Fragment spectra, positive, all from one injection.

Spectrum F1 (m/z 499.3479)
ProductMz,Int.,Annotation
57.0336,279,C3H5O+
59.0488,548,C3H7O+
69.0699,85,C5H9+
73.0281,219,C3H5O2+
75.0436,666,C3H7O2+
91.0387,98,C3H7O3+
97.0643,187,C6H9O+
99.0801,246,C6H11O+
113.0591,256,C6H9O2+
115.0749,949,C6H11O2+
117.0905,444,C6H13O2+
133.0854,999,C6H13O3+
158.1171,125,
173.1165,571,C9H17O3+
175.1327,112,C9H19O3+
191.1277,274,C9H19O4+
291.7077,53,
372.8278,48,
Interpretation: Likely formula C24H50O10 ([M+H]+, ion C24H51O10+). (p = 0.91). Elutes at 6.0 min.

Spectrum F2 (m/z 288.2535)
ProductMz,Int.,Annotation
70.0647,37,C4H8N+
88.0752,738,C4H10NO+
106.0857,999,C4H12NO2+
107.0888,40,
227.2000,482,C14H27O2+ (loss of C2H7NO)
228.2033,60,
270.2421,36,C16H32NO2+ (loss of H2O)
288.2526,240,C16H34NO3+ precursor
Interpretation: [M+H]+ of Lauryl diethanolamide (C16H33NO3); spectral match. C(C)CCCCCCCCCC(=O)N(CCO)CCO Chain, branch and double-bond positions are not determined. Elutes at 8.6 min.

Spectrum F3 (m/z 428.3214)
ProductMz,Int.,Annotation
69.0695,37,
85.1006,395,C6H13+
89.0591,999,C4H9O2+
107.0697,74,C4H11O3+
115.0748,93,C6H11O2+
117.0907,77,C6H13O2+
129.1267,129,C8H17O+
132.0105,90,
133.0853,779,C6H13O3+
151.0956,34,
173.1530,166,C10H21O2+
177.1113,226,C8H17O4+
217.1787,70,C12H25O3+
228.1041,184,
327.1999,47,C14H31O8+
356.1880,197,
411.2963,38,
Interpretation: Likely formula C20H42O8 ([M+NH4]+, ion C20H46NO8+). Likely class: Organooxygen compounds. (p = 0.97). Elutes at 7.3 min.
Candidates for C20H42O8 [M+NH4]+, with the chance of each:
  CCCCCCOCCOCCOCCOCCOCCOCCOCCO 47%
  CCC(C)CCOCCOCCOCCOCCOCCOCCOCCO 12%
  other 41%

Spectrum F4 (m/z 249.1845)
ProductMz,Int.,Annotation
161.0954,111,C11H13O+ (loss of C5H12O)
175.1112,37,
189.1269,38,
189.1630,42,C14H21+ (loss of C2H4O2)
191.1423,53,C13H19O+ (loss of C3H6O)
213.1628,37,
231.1734,999,C16H23O+ (loss of H2O)
232.1768,56,
249.1838,793,C16H25O2+ precursor
Interpretation: Likely formula C16H24O2 ([M+H]+, ion C16H25O2+). (p = 0.98). Elutes at 8.0 min.
Candidates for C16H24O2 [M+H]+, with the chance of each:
  CC1=C2CC3CC(CO)C(C)C2(CC1=O)C3(C)C 13%
  CCCC1CCC2=C(CCC3(C)C2=CCC3O)O1 8%
  CC1(C)CCCC2(C)C1=CC(=O)C1(C)OCCC21 4%
  other 75%

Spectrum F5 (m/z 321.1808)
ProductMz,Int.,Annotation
97.0643,48,C6H9O+
122.0595,66,C7H8NO+
138.0909,157,C8H12NO+
140.1065,102,C8H14NO+
150.0545,450,C8H8NO2+
151.0578,44,
152.0701,56,C8H10NO2+
164.0701,122,C9H10NO2+
230.1169,77,C14H16NO2+ (loss of C3H9NO2)
244.1325,161,C15H18NO2+ (loss of C2H7NO2)
245.1359,30,
272.1274,741,C16H18NO3+ (loss of CH7NO)
273.1307,146,
289.1539,999,C16H21N2O3+ (loss of CH4O)
290.1571,226,
304.1530,135,C17H22NO4+ (loss of NH3)
305.1568,32,
321.1815,61,C17H25N2O4+ precursor
Interpretation: Likely formula C17H24N2O4 ([M+H]+, ion C17H25N2O4+). (p = 0.86). Elutes at 5.9 min.

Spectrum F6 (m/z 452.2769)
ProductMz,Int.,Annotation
112.1167,36,
115.0748,50,C6H11O2+
144.1006,133,C7H14NO2+
149.1324,40,C11H17+
220.1323,80,C13H18NO2+
252.1577,86,
311.2581,85,
374.2680,42,
388.2427,111,
392.2784,62,
394.7681,36,
402.2649,61,
406.2759,37,
420.2758,146,
424.2982,63,
434.2738,85,
434.3383,190,
452.2773,999,C21H43NO7P+ precursor
Interpretation: Lipid: LPE 16:1 (C21H42NO7P, [M+H]+). Elutes at 8.8 min.

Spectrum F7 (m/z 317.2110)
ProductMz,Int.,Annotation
95.0850,13,C7H11+
149.0956,25,C10H13O+
161.1326,13,C12H17+
163.1114,20,C11H15O+
189.1260,16,C13H17O+
215.1421,25,C15H19O+
243.2106,15,C18H27+ (loss of C2H2O3)
253.1936,26,C19H25+ (loss of CH2O2 + H2O)
257.1281,13,
257.1535,16,
257.1891,14,C18H25O+ (loss of C2H4O2)
261.1478,14,C16H21O3+ (loss of C4H8)
271.2047,118,C19H27O+ (loss of CH2O2)
285.1873,99,
299.1637,29,
299.2001,38,C20H27O2+ (loss of H2O)
299.2377,19,
317.2104,999,C20H29O3+ precursor
Interpretation: Likely formula C20H28O3 ([M+H]+, ion C20H29O3+). Likely class: Prenol lipids. (p = 0.91). Elutes at 9.0 min.
Candidates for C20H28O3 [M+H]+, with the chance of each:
  C=CC1(C)CCC2=C(CCC3C(C)(C(=O)O)CCCC23C)C1=O 19%
  7-oxo-13-epi-pimara-8,15-dien-18-oic acid, C=CC1(C)CCC2=C(C1)C(=O)CC1C(C)(C(=O)O)CCCC21C 17%
  C=CC1(C)CC2CCC3C(C)(C(=O)O)CCCC3(C)C2=CC1=O 9%
  CC(C)C1=CCC2C(=CCC3C(C)(C(=O)O)CCCC23C)C1=O 5%
  other 50%

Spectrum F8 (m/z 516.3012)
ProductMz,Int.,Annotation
59.0488,54,C3H7O+
101.0592,440,C5H9O2+
117.0541,999,C5H9O3+
161.0804,97,C7H13O4+
516.2953,176,C22H46NO12+ precursor
Interpretation: Likely formula C22H42O12 ([M+NH4]+, ion C22H46NO12+). Likely class: Carboxylic acids and derivatives. (p = 0.98). Elutes at 5.6 min.
Candidates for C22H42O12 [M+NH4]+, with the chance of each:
  CCOC(=O)CCOCCOCCOCCOCCOCCOCCOCCOCC(=O)OC 6%
  COC(=O)COCCOCCOCCOCCOCCOCCOCCOCCOCC(C)=O (in silico) 5%
  COC(=O)CCCOCCOCCOCCOCCOCCOCCOCCOCC(=O)OC (in silico) 3%
  other 86%

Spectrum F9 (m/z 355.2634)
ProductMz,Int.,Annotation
145.1008,6,C11H13+
147.1160,6,C11H15+
199.1464,11,C15H19+
213.1622,9,C16H21+
215.1780,6,C16H23+
227.1784,7,C17H23+
245.1519,10,C16H21O2+
247.1681,8,C16H23O2+
254.2010,5,C19H26+•
259.1664,8,
273.1833,7,C18H25O2+ (loss of C6H10)
309.2563,9,C23H33+ (loss of CH2O2)
323.0691,14,
337.0821,5,
337.2517,17,C24H33O+ (loss of H2O)
355.2630,999,C24H35O2+ precursor
Interpretation: Likely formula C24H38O4 ([M+H-2H2O]+, ion C24H35O2+). Likely class: Steroids and steroid derivatives. (p = 0.91). Elutes at 6.2 min.
Candidates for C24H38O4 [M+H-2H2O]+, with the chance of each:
  Apocholic acid, CC(CCC(=O)O)C1CCC2=C3CCC4CC(O)CCC4(C)C3CC(O)C21C 30%
  CC(CCC(=O)O)C1CCC2C3C(O)CC4CCC=CC4(C)C3CC(O)C12C 9%
  other 61%

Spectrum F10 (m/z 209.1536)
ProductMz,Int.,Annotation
107.0849,60,C8H11+
109.1007,98,C8H13+
121.1006,74,C9H13+ (loss of C4H8O2)
135.0798,77,C9H11O+ (loss of C4H10O)
135.1164,99,C10H15+ (loss of C3H6O2)
149.0592,213,
149.0955,219,C10H13O+ (loss of C3H8O)
149.1319,241,C11H17+ (loss of C2H4O2)
151.1112,123,C10H15O+ (loss of C3H6O)
153.0907,70,C9H13O2+ (loss of C4H8)
163.1112,72,C11H15O+ (loss of C2H6O)
163.1476,76,C12H19+ (loss of CH2O2)
173.1321,66,C13H17+ (loss of 2 H2O)
177.0896,85,
177.1267,61,C12H17O+ (loss of CH4O)
191.1060,123,
191.1423,344,C13H19O+ (loss of H2O)
209.1523,999,C13H21O2+ precursor
Interpretation: The ion is C13H21O2+. (p = 1.00). Elutes at 5.9 min.

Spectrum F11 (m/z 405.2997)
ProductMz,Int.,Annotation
95.0848,95,C7H11+
109.1006,80,C8H13+
147.1163,109,C11H15+
149.1321,86,C11H17+
159.1168,79,C12H15+
161.1321,113,C12H17+
201.1631,101,C15H21+
213.1628,75,C16H21+
215.1786,208,C16H23+
245.1528,71,C16H21O2+
309.2560,363,C23H33+ (loss of C2H8O4)
319.2404,95,C24H31+ (loss of CH10O4)
327.2667,624,C23H35O+ (loss of C2H6O3)
337.2510,408,C24H33O+ (loss of CH8O3)
355.2621,999,C24H35O2+ (loss of CH6O2)
369.2767,308,C25H37O2+ (loss of 2 H2O)
373.2717,313,C24H37O3+ (loss of CH4O)
387.2878,137,C25H39O3+ (loss of H2O)
Interpretation: Formula C25H40O4, ion [M+H]+. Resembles methyl (3alpha)-3-hydroxy-12-oxocholan-24-oate (COC(=O)CCC(C)C1CCC2C3CCC4CC(O)CCC4(C)C3CC(=O)C12C) but not peak for peak; possibly an isomer. Class: Steroids and steroid derivatives. Elutes at 9.4 min.

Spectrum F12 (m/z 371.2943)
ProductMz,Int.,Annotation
109.1006,68,C8H13+
135.1163,97,C10H15+
147.1163,64,C11H15+
149.1319,92,C11H17+
161.1319,87,C12H17+
175.1476,65,C13H19+
209.1529,62,C13H21O2+
215.1787,127,C16H23+
229.1584,62,C16H21O+
229.1940,64,C17H25+
235.1685,129,C15H23O2+
243.2097,65,C18H27+
249.1842,67,C16H25O2+
261.1841,173,C17H25O2+
275.1997,102,C18H27O2+ (loss of C7H12)
289.2154,84,C19H29O2+ (loss of C6H10)
339.2671,91,C24H35O+ (loss of CH4O)
371.2935,999,C25H39O2+ precursor
Interpretation: The ion is C25H39O2+. Likely class: Steroids and steroid derivatives. (p = 1.00). Elutes at 9.9 min.

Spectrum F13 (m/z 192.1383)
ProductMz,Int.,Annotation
100.0752,47,C5H10NO+ (loss of C7H8)
119.0486,787,C8H7O+ (loss of C4H11N)
164.1050,24,
192.1373,999,C12H18NO+ precursor
Interpretation: The ion is C12H18NO+. Likely class: Benzene and substituted derivatives. (p = 1.00). Elutes at 6.9 min.

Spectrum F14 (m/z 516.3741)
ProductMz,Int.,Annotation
73.0645,50,C4H9O+
85.1006,371,C6H13+
87.0435,68,C4H7O2+
89.0591,999,C4H9O2+
107.0696,75,C4H11O3+
117.0902,95,C6H13O2+
129.1268,99,C8H17O+
133.0853,749,C6H13O3+
173.1529,117,C10H21O2+
177.1113,229,C8H17O4+
221.1385,34,
Interpretation: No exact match. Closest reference: Polidocanol, CCCCCCCCCCCCOCCOCCOCCOCCOCCOCCOCCOCCOCCO ([M+NH4]+ 600.4681), shifted by -84.0939 (-C6H12). That gives C24H50O10 ([M+NH4]+). Suggests C6H12 fewer (shorter chain). Treat the relationship as a lead only. Elutes at 7.4 min.

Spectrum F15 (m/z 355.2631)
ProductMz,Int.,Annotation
145.1006,113,C11H13+
147.1162,22,
149.1319,54,C11H17+
163.1475,22,
199.1475,24,
201.1631,23,
213.1632,25,
215.1786,30,C16H23+
245.1528,53,C16H21O2+
259.1685,41,C17H23O2+ (loss of C7H12)
309.2567,682,C23H33+ (loss of CH2O2)
310.2598,51,
319.2407,24,
323.2021,25,
337.2513,111,C24H33O+ (loss of H2O)
355.2620,999,C24H35O2+ precursor
Interpretation: The ion is C24H35O2+. Likely class: Steroids and steroid derivatives. (p = 1.00). Elutes at 9.5 min.

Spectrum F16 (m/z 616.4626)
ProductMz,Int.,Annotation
57.0695,77,C4H9+
71.0850,146,C5H11+
73.0642,68,C4H9O+
83.0850,31,C6H11+
85.1005,237,C6H13+
87.0433,69,C4H7O2+
89.0591,999,C4H9O2+
107.0697,76,C4H11O3+
117.0903,93,C6H13O2+
130.0854,40,
131.0695,35,C6H11O3+
133.0852,770,C6H13O3+
141.1631,52,
177.1114,242,C8H17O4+
229.2162,43,
Interpretation: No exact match. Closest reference: Polidocanol, CCCCCCCCCCCCOCCOCCOCCOCCOCCOCCOCCOCCOCCO ([M+NH4]+ 600.4681), shifted by +15.9949 (+O). Likely C30H62O11, observed as [M+NH4]+. Reads as an extra oxygen (hydroxylated or oxidized form). Treat the relationship as a lead only. Elutes at 9.4 min.

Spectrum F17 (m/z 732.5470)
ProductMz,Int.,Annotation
57.0331,85,C3H5O+
59.0486,641,C3H7O+
73.0642,41,C4H9O+
87.0434,38,
101.0955,59,C6H13O+
115.0746,81,C6H11O2+
117.0903,999,C6H13O2+
123.0223,40,
145.0848,80,C7H13O3+
157.1207,64,C9H17O2+
175.1319,224,C9H19O3+
233.1742,42,C12H25O4+
282.9510,39,
392.3034,36,
395.3261,40,
505.8501,38,
555.5143,39,
627.4420,52,
Interpretation: C36H74O13, seen as [M+NH4]+; assigned to PPG (12), CC(O)COC(C)COC(C)COC(C)COC(C)COC(C)COC(C)COC(C)COC(C)COC(C)COC(C)COC(C)CO. (p = 0.92). Elutes at 9.0 min.
Candidates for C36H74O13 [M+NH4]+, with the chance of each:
  PPG (12), CC(O)COC(C)COC(C)COC(C)COC(C)COC(C)COC(C)COC(C)COC(C)COC(C)COC(C)COC(C)CO 92%
  other 8%

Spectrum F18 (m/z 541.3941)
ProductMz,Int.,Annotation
50.0426,57,
57.0333,50,C3H5O+
57.9164,41,
59.0487,999,C3H7O+
84.9630,45,
97.0503,59,
115.0748,144,C6H11O2+
117.0539,175,
117.0903,843,C6H13O2+
142.9663,58,
163.8448,56,
175.1323,186,C9H19O3+
231.1374,88,
435.2169,52,
469.9474,57,
Interpretation: Level 3: C27H56O10 | [M+H]+ | PPG (9) or isomer | CC(O)COC(C)COC(C)COC(C)COC(C)COC(C)COC(C)COC(C)COC(C)CO. Belongs to Organooxygen compounds. Elutes at 7.7 min.

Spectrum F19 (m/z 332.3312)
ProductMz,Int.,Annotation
58.0648,7,C3H8N+
91.0537,71,C7H7+
92.0571,5,
119.0850,5,
240.2680,135,C16H34N+ (loss of C7H8)
241.2714,27,
332.3303,999,C23H42N+ precursor
Interpretation: The ion is C23H42N+. Likely class: Benzene and substituted derivatives. (p = 1.00). Elutes at 9.3 min.

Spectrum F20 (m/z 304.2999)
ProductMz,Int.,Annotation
91.0537,69,C7H7+
212.2367,120,C14H30N+ (loss of C7H8)
213.2400,17,
304.2990,999,C21H38N+ precursor
Interpretation: Benzododecinium, CCCCCCCCCCCC[N+](C)(C)Cc1ccccc1 or a close isomer (C21H38N, [M]+). Likely class: Benzene and substituted derivatives. (p = 0.97). Elutes at 8.9 min.
Candidates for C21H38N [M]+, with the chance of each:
  Benzododecinium, CCCCCCCCCCCC[N+](C)(C)Cc1ccccc1 97%
  other 3%

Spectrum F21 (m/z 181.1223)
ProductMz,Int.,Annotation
81.0694,10,C6H9+
93.0693,16,C7H9+ (loss of C4H8O2)
95.0850,34,C7H11+ (loss of C4H6O2)
107.0850,53,C8H11+ (loss of C3H6O2)
109.1004,6,C8H13+ (loss of C3H4O2)
119.0849,6,C9H11+ (loss of C2H6O2)
121.0642,11,
121.1006,47,C9H13+ (loss of C2H4O2)
123.0799,14,C8H11O+ (loss of C3H6O)
125.0592,14,C7H9O2+ (loss of C4H8)
135.1163,163,C10H15+ (loss of CH2O2)
137.1318,8,C10H17+ (loss of CO2)
139.0748,37,C8H11O2+ (loss of C3H6)
145.1007,32,C11H13+ (loss of 2 H2O)
153.1268,12,C10H17O+ (loss of CO)
163.1112,160,C11H15O+ (loss of H2O)
166.0772,9,
181.1216,999,C11H17O2+ precursor
Interpretation: Dihydroactinidiolide, C11H16O2, [M+H]+, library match (level 2). SMILES CC1(C)CCCC2(C)OC(=O)C=C12. Belongs to Organoheterocyclic compounds / Benzofurans. Elutes at 6.8 min.

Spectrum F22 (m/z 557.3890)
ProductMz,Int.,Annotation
57.0330,382,C3H5O+
59.0487,589,C3H7O+
69.0697,71,C5H9+
73.0279,231,C3H5O2+
73.0646,46,C4H9O+
75.0435,681,C3H7O2+
91.0385,73,C3H7O3+
97.0642,263,C6H9O+
99.0797,252,C6H11O+
113.0590,344,C6H9O2+
115.0747,967,C6H11O2+
117.0904,509,C6H13O2+
131.0699,72,C6H11O3+
133.0853,999,C6H13O3+
173.1166,545,C9H17O3+
175.1321,75,C9H19O3+
191.1274,245,C9H19O4+
249.1689,68,C12H25O5+
Interpretation: The ion is C27H57O11+. (p = 0.97). Elutes at 6.6 min.

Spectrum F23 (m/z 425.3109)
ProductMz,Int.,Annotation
57.0333,59,C3H5O+
59.0487,999,C3H7O+
99.0796,55,C6H11O+
101.0947,71,
115.0743,65,C6H11O2+
117.0905,979,C6H13O2+
135.1005,50,
175.1324,144,C9H19O3+
381.2774,46,
425.3113,383,C21H45O8+ precursor
Interpretation: Putatively PPG (7) (C21H44O8, [M+H]+): CC(O)COC(C)COC(C)COC(C)COC(C)COC(C)COC(C)CO. Elutes at 6.5 min.

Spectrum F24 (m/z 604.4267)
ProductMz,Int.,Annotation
69.0693,44,C5H9+
73.0642,72,C4H9O+
85.1006,436,C6H13+
87.0434,73,C4H7O2+
89.0591,999,C4H9O2+
107.0696,97,C4H11O3+
117.0903,88,C6H13O2+
129.1268,83,C8H17O+
130.0848,38,
131.0688,33,
133.0853,743,C6H13O3+
173.1530,129,C10H21O2+
177.1113,198,C8H17O4+
217.1784,37,
Interpretation: Likely formula C28H58O12 ([M+NH4]+, ion C28H62NO12+). Likely class: Organooxygen compounds. (p = 0.99). Elutes at 7.5 min.
Candidates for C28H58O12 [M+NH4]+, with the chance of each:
  CCCCCCOCCOCCOCCOCCOCCOCCOCCOCCOCCOCCOCCO 49%
  CCC(C)CCOCCOCCOCCOCCOCCOCCOCCOCCOCCOCCOCCO (in silico) 4%
  other 47%

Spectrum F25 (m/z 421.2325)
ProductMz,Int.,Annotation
146.9812,767,C2H5NaO4P+
203.0437,194,C6H13NaO4P+
221.0543,334,C6H15NaO5P+
321.1428,999,C12H27NaO6P+
322.1461,151,
421.2312,933,C18H39NaO7P+ precursor
Interpretation: Likely formula C18H39O7P ([M+Na]+, ion C18H39NaO7P+). Likely class: Organic phosphoric acids and derivatives. (p = 1.00). Elutes at 9.6 min.
Candidates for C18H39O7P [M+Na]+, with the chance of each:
  Tri(butoxyethyl)phosphate, CCCCOCCOP(=O)(OCCOCCCC)OCCOCCCC 17%
  other 83%

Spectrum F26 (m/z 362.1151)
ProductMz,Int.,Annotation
121.0643,302,C8H9O+
138.9939,999,C7H4ClO+ (piece *C(=O)c1ccc(Cl)cc1)
161.0954,174,C11H13O+
207.1007,82,C12H15O3+ (piece *CCc1ccc(OC(C)(C)C(=O)O)cc1)
276.0776,575,C15H15ClNO2+ (piece *Oc1ccc(CCNC(=O)c2ccc(Cl)cc2)cc1)
316.1088,877,C18H19ClNO2+ (loss of CH2O2)
Interpretation: Putatively bezafibrate (C19H20ClNO4, [M+H]+): CC(C)(Oc1ccc(CCNC(=O)c2ccc(Cl)cc2)cc1)C(=O)O. Elutes at 7.6 min.

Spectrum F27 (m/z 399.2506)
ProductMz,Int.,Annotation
55.0538,57,
57.0695,159,C4H9+
83.0850,178,C6H11+
98.9836,90,H4O4P+
101.0955,306,C6H13O+
124.9992,53,C2H6O4P+
143.0098,240,C2H8O5P+
199.0722,999,C6H16O5P+
200.0756,38,
243.0983,41,C8H20O6P+
299.1607,173,C12H28O6P+
Interpretation: Tri(butoxyethyl)phosphate, C18H39O7P, [M+H]+, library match (level 2). SMILES CCCCOCCOP(=O)(OCCOCCCC)OCCOCCCC. Elutes at 9.6 min.

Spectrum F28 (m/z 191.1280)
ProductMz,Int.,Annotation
59.0488,86,C3H7O+
103.0385,187,C4H7O3+ (loss of C5H12O)
117.0541,999,C5H9O3+ (loss of C4H10O)
135.0647,65,C5H11O4+ (loss of C4H8)
Interpretation: Likely formula C9H18O4 ([M+H]+, ion C9H19O4+). (p = 0.95). Elutes at 6.1 min.

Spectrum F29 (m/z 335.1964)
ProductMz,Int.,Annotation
108.0802,99,C7H10N+
126.0908,132,C7H12NO+
150.0907,235,C9H12NO+
178.0857,310,C10H12NO2+
182.1168,999,C10H16NO2+
183.1202,80,
210.1117,135,C11H16NO3+
261.1590,37,
275.1745,200,C16H23N2O2+ (loss of C2H4O2)
303.1693,115,C17H23N2O3+ (loss of CH4O)
307.2007,36,
Interpretation: Likely formula C18H26N2O4 ([M+H]+, ion C18H27N2O4+). (p = 0.85). Elutes at 6.3 min.

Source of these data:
Source given for the study: environmental samples
Acquired on: LTQ Orbitrap Elite
Sample: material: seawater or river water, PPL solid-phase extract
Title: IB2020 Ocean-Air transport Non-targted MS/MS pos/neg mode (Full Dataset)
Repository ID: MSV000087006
